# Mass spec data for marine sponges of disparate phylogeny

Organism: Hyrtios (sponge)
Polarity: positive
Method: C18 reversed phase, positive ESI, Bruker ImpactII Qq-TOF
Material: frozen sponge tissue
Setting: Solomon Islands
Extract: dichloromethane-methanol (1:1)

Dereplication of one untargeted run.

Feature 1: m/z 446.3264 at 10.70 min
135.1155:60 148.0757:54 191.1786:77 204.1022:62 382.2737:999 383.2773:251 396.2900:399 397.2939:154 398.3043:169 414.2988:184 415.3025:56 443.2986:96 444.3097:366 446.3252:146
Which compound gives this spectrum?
Ion formula C27H44NO4+; adduct and structure open. Estimated probability 0.97.
Fragment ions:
  446.3252 = precursor
  414.2988 = C26H40NO3+ (CH4O lost)
  398.3043 = C26H40NO2+ (CH4O2 lost)
  396.2900 = C26H38NO2+ (CH6O2 lost)
  382.2737 = C25H36NO2+ (C2H8O2 lost)
  204.1022 = C12H14NO2+
  148.0757 = C9H10NO+

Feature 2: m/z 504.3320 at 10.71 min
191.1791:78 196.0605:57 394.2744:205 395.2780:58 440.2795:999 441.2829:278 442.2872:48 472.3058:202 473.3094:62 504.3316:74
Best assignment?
C29H46NO6+; most likely C29H45NO6 as [M+H]+. No structure assigned. Estimated probability 0.98.
Fragment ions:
  504.3316 = precursor
  472.3058 = C28H42NO5+ (CH4O lost)
  440.2795 = C27H38NO4+ (C2H8O2 lost)
  394.2744 = C26H36NO2+
  196.0605 = C9H10NO4+

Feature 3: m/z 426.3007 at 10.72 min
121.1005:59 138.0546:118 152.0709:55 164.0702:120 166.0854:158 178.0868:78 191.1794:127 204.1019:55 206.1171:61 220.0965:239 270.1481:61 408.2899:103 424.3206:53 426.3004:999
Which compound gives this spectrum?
C27H40NO3+; most likely C27H39NO3 as [M+H]+. No structure assigned. Estimated probability 0.79.
Fragment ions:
  426.3004 = precursor
  408.2899 = C27H38NO2+ (H2O lost)
  270.1481 = C17H20NO2+
  220.0965 = C12H14NO3+
  206.1171 = C12H16NO2+
  204.1019 = C12H14NO2+
  178.0868 = C10H12NO2+
  166.0854 = C9H12NO2+
  164.0702 = C9H10NO2+
  152.0709 = C8H10NO2+
  138.0546 = C7H8NO2+
  121.1005 = C9H13+

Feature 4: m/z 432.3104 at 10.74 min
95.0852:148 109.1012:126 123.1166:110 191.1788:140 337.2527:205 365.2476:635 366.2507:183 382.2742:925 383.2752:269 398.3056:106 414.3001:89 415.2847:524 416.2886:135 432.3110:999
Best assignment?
Ion formula C26H42NO4+; adduct and structure open. Estimated probability 1.00.
Fragment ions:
  432.3110 = precursor
  415.2847 = C26H39O4+ (NH3 lost)
  414.3001 = C26H40NO3+ (H2O lost)
  382.2742 = C25H36NO2+ (CH6O2 lost)
  365.2476 = C25H33O2+ (CH9NO2 lost)
  337.2527 = C24H33O+ (C2H9NO3 lost)
  123.1166 = C9H15+
  109.1012 = C8H13+
  95.0852 = C7H11+

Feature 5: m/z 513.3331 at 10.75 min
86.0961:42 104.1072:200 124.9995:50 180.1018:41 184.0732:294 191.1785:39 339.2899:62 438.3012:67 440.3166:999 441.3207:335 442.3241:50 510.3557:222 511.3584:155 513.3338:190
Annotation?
No confident match or formula.

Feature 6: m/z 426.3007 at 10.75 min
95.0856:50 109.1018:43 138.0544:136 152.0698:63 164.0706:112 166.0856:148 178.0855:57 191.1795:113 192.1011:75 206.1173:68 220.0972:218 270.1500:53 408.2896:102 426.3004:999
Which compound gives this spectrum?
C27H40NO3+; most likely C27H39NO3 as [M+H]+. No structure assigned. Estimated probability 0.80.
Fragment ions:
  426.3004 = precursor
  408.2896 = C27H38NO2+ (H2O lost)
  220.0972 = C12H14NO3+
  206.1173 = C12H16NO2+
  192.1011 = C11H14NO2+
  178.0855 = C10H12NO2+
  166.0856 = C9H12NO2+
  164.0706 = C9H10NO2+
  152.0698 = C8H10NO2+
  138.0544 = C7H8NO2+
  109.1018 = C8H13+
  95.0856 = C7H11+

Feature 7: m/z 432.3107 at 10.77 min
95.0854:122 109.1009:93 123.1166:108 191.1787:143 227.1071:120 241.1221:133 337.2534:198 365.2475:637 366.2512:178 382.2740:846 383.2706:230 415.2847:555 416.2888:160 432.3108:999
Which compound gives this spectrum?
Ion formula C26H42NO4+; adduct and structure open. Estimated probability 1.00.
Fragment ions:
  432.3108 = precursor
  415.2847 = C26H39O4+ (NH3 lost)
  382.2740 = C25H36NO2+ (CH6O2 lost)
  365.2475 = C25H33O2+ (CH9NO2 lost)
  337.2534 = C24H33O+ (C2H9NO3 lost)
  227.1071 = C15H15O2+
  123.1166 = C9H15+
  109.1009 = C8H13+
  95.0854 = C7H11+

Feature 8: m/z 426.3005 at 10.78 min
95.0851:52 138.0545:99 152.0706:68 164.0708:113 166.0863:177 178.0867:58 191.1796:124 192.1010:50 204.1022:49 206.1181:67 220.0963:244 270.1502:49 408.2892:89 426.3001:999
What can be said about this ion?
Ion formula C27H40NO3+; adduct and structure open. Estimated probability 0.99.
Fragment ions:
  426.3001 = precursor
  408.2892 = C27H38NO2+ (H2O lost)
  220.0963 = C12H14NO3+
  206.1181 = C12H16NO2+
  204.1022 = C12H14NO2+
  192.1010 = C11H14NO2+
  178.0867 = C10H12NO2+
  166.0863 = C9H12NO2+
  164.0708 = C9H10NO2+
  152.0706 = C8H10NO2+
  138.0545 = C7H8NO2+
  95.0851 = C7H11+

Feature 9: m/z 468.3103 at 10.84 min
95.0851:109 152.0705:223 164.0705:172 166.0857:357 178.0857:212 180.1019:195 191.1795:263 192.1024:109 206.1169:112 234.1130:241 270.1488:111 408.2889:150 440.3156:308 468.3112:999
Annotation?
Ion formula C29H42NO4+; adduct and structure open. Estimated probability 0.97.
Fragment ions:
  468.3112 = precursor
  440.3156 = C28H42NO3+ (CO lost)
  408.2889 = C27H38NO2+ (C2H4O2 lost)
  270.1488 = C17H20NO2+
  234.1130 = C13H16NO3+
  206.1169 = C12H16NO2+
  192.1024 = C11H14NO2+
  180.1019 = C10H14NO2+
  178.0857 = C10H12NO2+
  166.0857 = C9H12NO2+
  164.0705 = C9H10NO2+
  152.0705 = C8H10NO2+
  95.0851 = C7H11+

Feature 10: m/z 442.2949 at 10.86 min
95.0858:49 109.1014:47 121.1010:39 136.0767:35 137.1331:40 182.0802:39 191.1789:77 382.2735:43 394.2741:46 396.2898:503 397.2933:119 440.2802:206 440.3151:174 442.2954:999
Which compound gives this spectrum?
C27H40NO4+; most likely C27H39NO4 as [M+H]+. No structure assigned. Estimated probability 0.94.
Fragment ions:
  442.2954 = precursor
  396.2898 = C26H38NO2+ (CH2O2 lost)
  394.2741 = C26H36NO2+ (CH4O2 lost)
  382.2735 = C25H36NO2+ (C2H4O2 lost)
  182.0802 = C9H12NO3+
  137.1331 = C10H17+
  121.1010 = C9H13+
  109.1014 = C8H13+
  95.0858 = C7H11+

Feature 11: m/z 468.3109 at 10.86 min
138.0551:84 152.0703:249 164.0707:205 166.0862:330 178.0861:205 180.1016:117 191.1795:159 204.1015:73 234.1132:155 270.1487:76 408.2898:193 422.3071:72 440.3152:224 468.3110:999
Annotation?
Ion formula C29H42NO4+; adduct and structure open. Class: Prenol lipids. Estimated probability 0.98.
Fragment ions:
  468.3110 = precursor
  440.3152 = C28H42NO3+ (CO lost)
  408.2898 = C27H38NO2+ (C2H4O2 lost)
  270.1487 = C17H20NO2+
  234.1132 = C13H16NO3+
  204.1015 = C12H14NO2+
  180.1016 = C10H14NO2+
  178.0861 = C10H12NO2+
  166.0862 = C9H12NO2+
  164.0707 = C9H10NO2+
  152.0703 = C8H10NO2+
  138.0551 = C7H8NO2+

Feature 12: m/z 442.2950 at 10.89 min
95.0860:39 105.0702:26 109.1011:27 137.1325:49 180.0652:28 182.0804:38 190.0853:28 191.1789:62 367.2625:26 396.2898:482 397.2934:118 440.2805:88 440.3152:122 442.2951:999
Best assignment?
C27H40NO4+; most likely C27H39NO4 as [M+H]+. No structure assigned. Estimated probability 0.93.
Fragment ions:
  442.2951 = precursor
  396.2898 = C26H38NO2+ (CH2O2 lost)
  367.2625 = C25H35O2+ (C2H5NO2 lost)
  190.0853 = C11H12NO2+
  182.0804 = C9H12NO3+
  180.0652 = C9H10NO3+
  137.1325 = C10H17+
  109.1011 = C8H13+
  105.0702 = C8H9+
  95.0860 = C7H11+

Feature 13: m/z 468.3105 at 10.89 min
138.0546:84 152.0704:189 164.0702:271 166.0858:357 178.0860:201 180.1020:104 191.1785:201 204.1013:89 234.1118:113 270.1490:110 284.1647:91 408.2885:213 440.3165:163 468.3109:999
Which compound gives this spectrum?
Ion formula C29H42NO4+; adduct and structure open. Class: Prenol lipids. Estimated probability 0.98.
Fragment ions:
  468.3109 = precursor
  440.3165 = C28H42NO3+ (CO lost)
  408.2885 = C27H38NO2+ (C2H4O2 lost)
  284.1647 = C18H22NO2+
  270.1490 = C17H20NO2+
  234.1118 = C13H16NO3+
  204.1013 = C12H14NO2+
  180.1020 = C10H14NO2+
  178.0860 = C10H12NO2+
  166.0858 = C9H12NO2+
  164.0702 = C9H10NO2+
  152.0704 = C8H10NO2+
  138.0546 = C7H8NO2+

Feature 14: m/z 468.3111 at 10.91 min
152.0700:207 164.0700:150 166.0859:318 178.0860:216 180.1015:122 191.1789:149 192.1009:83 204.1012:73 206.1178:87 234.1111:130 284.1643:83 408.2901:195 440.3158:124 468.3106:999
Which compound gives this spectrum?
Ion formula C29H42NO4+; adduct and structure open. Estimated probability 0.98.
Fragment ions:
  468.3106 = precursor
  440.3158 = C28H42NO3+ (CO lost)
  408.2901 = C27H38NO2+ (C2H4O2 lost)
  284.1643 = C18H22NO2+
  234.1111 = C13H16NO3+
  206.1178 = C12H16NO2+
  204.1012 = C12H14NO2+
  192.1009 = C11H14NO2+
  180.1015 = C10H14NO2+
  178.0860 = C10H12NO2+
  166.0859 = C9H12NO2+
  164.0700 = C9H10NO2+
  152.0700 = C8H10NO2+

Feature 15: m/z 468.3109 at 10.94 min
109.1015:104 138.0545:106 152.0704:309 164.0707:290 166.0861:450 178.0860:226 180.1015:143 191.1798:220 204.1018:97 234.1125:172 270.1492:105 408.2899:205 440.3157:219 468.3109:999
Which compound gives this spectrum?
Ion formula C29H42NO4+; adduct and structure open. Class: Prenol lipids. Estimated probability 0.98.
Fragment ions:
  468.3109 = precursor
  440.3157 = C28H42NO3+ (CO lost)
  408.2899 = C27H38NO2+ (C2H4O2 lost)
  270.1492 = C17H20NO2+
  234.1125 = C13H16NO3+
  204.1018 = C12H14NO2+
  180.1015 = C10H14NO2+
  178.0860 = C10H12NO2+
  166.0861 = C9H12NO2+
  164.0707 = C9H10NO2+
  152.0704 = C8H10NO2+
  138.0545 = C7H8NO2+
  109.1015 = C8H13+

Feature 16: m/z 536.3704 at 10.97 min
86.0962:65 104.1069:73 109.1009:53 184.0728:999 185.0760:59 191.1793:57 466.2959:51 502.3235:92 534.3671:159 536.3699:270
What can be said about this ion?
LPC 19:1, C27H54NO7P, [M+H]+; lysophosphatidylcholine by its class-specific fragments. Double-bond position and branching are not determined.
Fragment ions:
  184.0728 = C5H15NO4P+
  109.1009 = C8H13+
  104.1069 = C5H14NO+
  86.0962 = C5H12N+

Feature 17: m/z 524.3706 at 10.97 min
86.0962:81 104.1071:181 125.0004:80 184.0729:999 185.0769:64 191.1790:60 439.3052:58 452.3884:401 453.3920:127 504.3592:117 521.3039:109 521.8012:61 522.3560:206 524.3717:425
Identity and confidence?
LPC 18:0, C26H54NO7P, [M+H]+; lysophosphatidylcholine by its class-specific fragments. The spectrum gives chain length, not branching or attachment site.
Fragment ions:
  524.3717 = precursor
  184.0729 = C5H15NO4P+
  125.0004 = C2H6O4P+
  104.1071 = C5H14NO+
  86.0962 = C5H12N+

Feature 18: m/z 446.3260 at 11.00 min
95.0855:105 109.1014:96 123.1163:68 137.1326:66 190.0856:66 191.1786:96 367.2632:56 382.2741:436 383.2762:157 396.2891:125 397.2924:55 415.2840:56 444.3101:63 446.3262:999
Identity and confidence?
Ion formula C27H44NO4+; adduct and structure open. Class: Steroids and steroid derivatives. Estimated probability 1.00.
Fragment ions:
  446.3262 = precursor
  415.2840 = C26H39O4+ (CH5N lost)
  396.2891 = C26H38NO2+ (CH6O2 lost)
  382.2741 = C25H36NO2+ (C2H8O2 lost)
  367.2632 = C25H35O2+ (C2H9NO2 lost)
  190.0856 = C11H12NO2+
  137.1326 = C10H17+
  123.1163 = C9H15+
  109.1014 = C8H13+
  95.0855 = C7H11+

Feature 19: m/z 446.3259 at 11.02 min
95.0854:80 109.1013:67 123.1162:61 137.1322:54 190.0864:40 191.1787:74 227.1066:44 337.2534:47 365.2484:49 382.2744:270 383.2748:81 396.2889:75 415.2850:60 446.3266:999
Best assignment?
Ion formula C27H44NO4+; adduct and structure open. Estimated probability 1.00.
Fragment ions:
  446.3266 = precursor
  415.2850 = C26H39O4+ (CH5N lost)
  396.2889 = C26H38NO2+ (CH6O2 lost)
  382.2744 = C25H36NO2+ (C2H8O2 lost)
  365.2484 = C25H33O2+ (C2H11NO2 lost)
  337.2534 = C24H33O+
  227.1066 = C15H15O2+
  190.0864 = C11H12NO2+
  137.1322 = C10H17+
  123.1162 = C9H15+
  109.1013 = C8H13+
  95.0854 = C7H11+

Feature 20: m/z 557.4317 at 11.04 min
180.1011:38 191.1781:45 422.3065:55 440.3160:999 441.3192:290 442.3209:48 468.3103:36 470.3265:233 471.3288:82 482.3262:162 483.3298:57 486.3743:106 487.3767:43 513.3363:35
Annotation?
Ion formula C34H57N2O4+; adduct and structure open. Estimated probability 0.94.
Fragment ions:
  486.3743 = C34H48NO+ (H9NO3 lost)
  470.3265 = C29H44NO4+ (C5H13N lost)
  440.3160 = C28H42NO3+

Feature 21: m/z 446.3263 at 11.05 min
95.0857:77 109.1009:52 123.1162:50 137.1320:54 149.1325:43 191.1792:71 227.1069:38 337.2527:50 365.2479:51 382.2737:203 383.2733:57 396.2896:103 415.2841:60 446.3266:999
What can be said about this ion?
Ion formula C27H44NO4+; adduct and structure open. Estimated probability 1.00.
Fragment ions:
  446.3266 = precursor
  415.2841 = C26H39O4+ (CH5N lost)
  396.2896 = C26H38NO2+ (CH6O2 lost)
  382.2737 = C25H36NO2+ (C2H8O2 lost)
  365.2479 = C25H33O2+ (C2H11NO2 lost)
  337.2527 = C24H33O+
  227.1069 = C15H15O2+
  149.1325 = C11H17+
  137.1320 = C10H17+
  123.1162 = C9H15+
  109.1009 = C8H13+
  95.0857 = C7H11+

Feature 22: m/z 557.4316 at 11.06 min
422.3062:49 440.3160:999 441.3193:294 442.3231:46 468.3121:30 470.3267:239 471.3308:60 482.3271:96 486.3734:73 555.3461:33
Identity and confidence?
Ion formula C34H57N2O4+; adduct and structure open. Estimated probability 0.94.
Fragment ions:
  486.3734 = C34H48NO+ (H9NO3 lost)
  470.3267 = C29H44NO4+ (C5H13N lost)
  440.3160 = C28H42NO3+

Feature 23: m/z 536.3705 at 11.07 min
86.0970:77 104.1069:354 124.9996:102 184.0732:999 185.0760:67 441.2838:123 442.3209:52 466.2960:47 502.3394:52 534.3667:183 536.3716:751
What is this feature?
LPC 19:1, C27H54NO7P, [M+H]+; lysophosphatidylcholine by its class-specific fragments.
Fragment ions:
  184.0732 = C5H15NO4P+
  124.9996 = C2H6O4P+
  104.1069 = C5H14NO+
  86.0970 = C5H12N+

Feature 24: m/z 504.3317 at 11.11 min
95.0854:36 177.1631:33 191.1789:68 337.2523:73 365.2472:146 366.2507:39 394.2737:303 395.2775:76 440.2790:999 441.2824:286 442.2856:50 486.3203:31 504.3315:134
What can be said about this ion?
C29H46NO6+; most likely C29H45NO6 as [M+H]+. No structure assigned. Estimated probability 0.96.
Fragment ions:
  504.3315 = precursor
  440.2790 = C27H38NO4+ (C2H8O2 lost)
  394.2737 = C26H36NO2+
  337.2523 = C24H33O+

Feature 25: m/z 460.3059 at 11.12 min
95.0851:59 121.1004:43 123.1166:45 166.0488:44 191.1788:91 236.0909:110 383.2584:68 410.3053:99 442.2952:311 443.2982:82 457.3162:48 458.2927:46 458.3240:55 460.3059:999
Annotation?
Tentative composition C27H42NO5+. Estimated probability 0.78.
Fragment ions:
  460.3059 = precursor
  442.2952 = C27H40NO4+ (H2O lost)
  383.2584 = C25H35O3+ (C2H7NO2 lost)
  236.0909 = C12H14NO4+
  166.0488 = C8H8NO3+
  123.1166 = C9H15+
  121.1004 = C9H13+
  95.0851 = C7H11+

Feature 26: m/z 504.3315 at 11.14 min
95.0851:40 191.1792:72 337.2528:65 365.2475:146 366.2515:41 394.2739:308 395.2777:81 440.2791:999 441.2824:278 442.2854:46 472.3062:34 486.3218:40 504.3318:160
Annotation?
C29H46NO6+; most likely C29H45NO6 as [M+H]+. No structure assigned. Estimated probability 0.96.
Fragment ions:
  504.3318 = precursor
  440.2791 = C27H38NO4+ (C2H8O2 lost)
  394.2739 = C26H36NO2+
  337.2528 = C24H33O+

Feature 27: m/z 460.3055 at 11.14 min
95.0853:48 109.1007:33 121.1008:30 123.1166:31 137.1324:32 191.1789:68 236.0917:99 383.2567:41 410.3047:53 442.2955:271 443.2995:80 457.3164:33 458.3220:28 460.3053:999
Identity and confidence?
Tentative composition C27H42NO5+. Estimated probability 0.78.
Fragment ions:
  460.3053 = precursor
  442.2955 = C27H40NO4+ (H2O lost)
  383.2567 = C25H35O3+ (C2H7NO2 lost)
  236.0917 = C12H14NO4+
  137.1324 = C10H17+
  123.1166 = C9H15+
  121.1008 = C9H13+
  109.1007 = C8H13+
  95.0853 = C7H11+

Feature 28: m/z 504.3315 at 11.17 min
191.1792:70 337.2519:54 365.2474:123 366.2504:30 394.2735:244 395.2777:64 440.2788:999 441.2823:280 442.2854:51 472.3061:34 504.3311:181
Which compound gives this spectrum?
C29H46NO6+; most likely C29H45NO6 as [M+H]+. No structure assigned. Estimated probability 0.96.
Fragment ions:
  504.3311 = precursor
  440.2788 = C27H38NO4+ (C2H8O2 lost)
  394.2735 = C26H36NO2+
  337.2519 = C24H33O+

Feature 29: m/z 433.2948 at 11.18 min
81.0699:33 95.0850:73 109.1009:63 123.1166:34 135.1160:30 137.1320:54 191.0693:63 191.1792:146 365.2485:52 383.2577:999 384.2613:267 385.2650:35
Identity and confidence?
Ion formula C26H41O5+; adduct and structure open. Estimated probability 0.99.
Fragment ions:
  383.2577 = C25H35O3+ (CH6O2 lost)
  365.2485 = C25H33O2+ (CH8O3 lost)
  191.0693 = C11H11O3+
  137.1320 = C10H17+
  109.1009 = C8H13+
  95.0850 = C7H11+

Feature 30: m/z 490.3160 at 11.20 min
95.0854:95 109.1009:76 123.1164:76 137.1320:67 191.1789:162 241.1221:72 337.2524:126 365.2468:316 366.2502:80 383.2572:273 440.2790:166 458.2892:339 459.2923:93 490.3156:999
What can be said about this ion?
Ion formula C28H44NO6+; adduct and structure open. Estimated probability 0.98.
Fragment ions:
  490.3156 = precursor
  458.2892 = C27H40NO5+ (CH4O lost)
  440.2790 = C27H38NO4+ (CH6O2 lost)
  383.2572 = C25H35O3+
  365.2468 = C25H33O2+
  337.2524 = C24H33O+
  241.1221 = C16H17O2+
  137.1320 = C10H17+
  123.1164 = C9H15+
  109.1009 = C8H13+
  95.0854 = C7H11+

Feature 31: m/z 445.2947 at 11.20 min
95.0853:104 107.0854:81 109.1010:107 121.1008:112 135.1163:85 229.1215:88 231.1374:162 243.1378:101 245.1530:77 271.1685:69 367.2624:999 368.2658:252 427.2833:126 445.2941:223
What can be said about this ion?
Ion formula C27H41O5+; adduct and structure open. Estimated probability 1.00.
Fragment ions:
  445.2941 = precursor
  427.2833 = C27H39O4+ (H2O lost)
  367.2624 = C25H35O2+ (C2H6O3 lost)
  271.1685 = C18H23O2+
  245.1530 = C16H21O2+
  243.1378 = C16H19O2+
  231.1374 = C15H19O2+
  229.1215 = C15H17O2+
  135.1163 = C10H15+
  121.1008 = C9H13+
  109.1010 = C8H13+
  107.0854 = C8H11+
  95.0853 = C7H11+

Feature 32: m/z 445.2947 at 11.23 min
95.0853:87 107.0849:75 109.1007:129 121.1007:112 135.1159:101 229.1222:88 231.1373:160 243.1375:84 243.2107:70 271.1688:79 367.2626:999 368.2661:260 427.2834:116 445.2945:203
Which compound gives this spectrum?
Ion formula C27H41O5+; adduct and structure open. Estimated probability 1.00.
Fragment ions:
  445.2945 = precursor
  427.2834 = C27H39O4+ (H2O lost)
  367.2626 = C25H35O2+ (C2H6O3 lost)
  271.1688 = C18H23O2+
  243.2107 = C18H27+
  243.1375 = C16H19O2+
  231.1373 = C15H19O2+
  229.1222 = C15H17O2+
  135.1159 = C10H15+
  121.1007 = C9H13+
  109.1007 = C8H13+
  107.0849 = C8H11+
  95.0853 = C7H11+

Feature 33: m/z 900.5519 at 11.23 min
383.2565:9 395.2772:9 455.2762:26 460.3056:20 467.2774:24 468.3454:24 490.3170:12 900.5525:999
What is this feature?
Unassigned.
